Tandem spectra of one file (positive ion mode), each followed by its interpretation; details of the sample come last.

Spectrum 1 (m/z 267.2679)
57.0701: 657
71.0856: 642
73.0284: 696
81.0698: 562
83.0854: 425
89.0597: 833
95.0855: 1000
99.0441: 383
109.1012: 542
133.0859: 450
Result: Ion formula C18H35O+; adduct and structure open. (p = 1.00). Elutes at 10 s.
Assigned peaks: 109.1012 C8H13+ (loss of C10H22O) | 95.0855 C7H11+ (loss of C11H24O) | 83.0854 C6H11+ (loss of C12H24O) | 81.0698 C6H9+ (loss of C12H26O) | 71.0856 C5H11+ (loss of C13H24O) | 57.0701 C4H9+

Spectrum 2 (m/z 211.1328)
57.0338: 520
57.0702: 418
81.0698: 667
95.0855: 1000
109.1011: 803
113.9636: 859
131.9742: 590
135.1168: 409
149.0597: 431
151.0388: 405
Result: C12H19O3+; most likely C12H18O3 as [M+H]+. No structure assigned. (p = 0.98). Elutes at 8 s.
Assigned peaks: 149.0597 C9H9O2+ (loss of C3H10O) | 135.1168 C10H15+ (loss of C2H4O3) | 109.1011 C8H13+ (loss of C4H6O3) | 95.0855 C7H11+ (loss of C5H8O3) | 81.0698 C6H9+ (loss of C6H10O3) | 57.0702 C4H9+ (loss of C8H10O3) | 57.0338 C3H5O+ (loss of C9H14O2)

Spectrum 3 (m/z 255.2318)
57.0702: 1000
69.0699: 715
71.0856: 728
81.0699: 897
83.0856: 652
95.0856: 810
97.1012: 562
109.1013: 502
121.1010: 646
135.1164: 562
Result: Ion formula C16H31O2+; adduct and structure open. Likely class: Fatty Acyls. (p = 1.00). Elutes at 22 s.
Assigned peaks: 135.1164 C10H15+ (loss of C6H16O2) | 121.1010 C9H13+ (loss of C7H18O2) | 109.1013 C8H13+ (loss of C8H18O2) | 97.1012 C7H13+ (loss of C9H18O2) | 95.0856 C7H11+ (loss of C9H20O2) | 83.0856 C6H11+ (loss of C10H20O2) | 81.0699 C6H9+ (loss of C10H22O2) | 71.0856 C5H11+ (loss of C11H20O2) | 69.0699 C5H9+ (loss of C11H22O2) | 57.0702 C4H9+ (loss of C12H22O2)

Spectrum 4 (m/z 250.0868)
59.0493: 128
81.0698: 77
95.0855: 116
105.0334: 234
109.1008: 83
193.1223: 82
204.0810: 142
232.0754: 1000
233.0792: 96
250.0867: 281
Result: C16H12NO2+; most likely C16H11NO2 as [M+H]+. No structure assigned. (p = 0.97). Elutes at 10 s.
Assigned peaks: 250.0867 C16H12NO2+ precursor | 232.0754 C16H10NO+ (loss of H2O) | 204.0810 C15H10N+ (loss of CH2O2) | 105.0334 C7H5O+ (loss of C9H7NO)

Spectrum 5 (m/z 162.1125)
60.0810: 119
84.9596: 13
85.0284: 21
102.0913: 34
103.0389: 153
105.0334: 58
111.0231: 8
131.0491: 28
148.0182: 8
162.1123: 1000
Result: Ion formula C7H16NO3+; adduct and structure open. (p = 1.00). Elutes at 16 s.
Assigned peaks: 162.1123 C7H16NO3+ precursor | 103.0389 C4H7O3+ (loss of C3H9N) | 102.0913 C5H12NO+ (loss of C2H4O2) | 85.0284 C4H5O2+ (loss of C3H11NO) | 60.0810 C3H10N+ (loss of C4H6O3)

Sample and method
MS platform: Q Exactive
Study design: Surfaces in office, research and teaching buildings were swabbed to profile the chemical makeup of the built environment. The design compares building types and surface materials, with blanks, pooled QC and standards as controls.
This injection: method: C18 positive ESI Q Exactive Plus; run type: blank
Project: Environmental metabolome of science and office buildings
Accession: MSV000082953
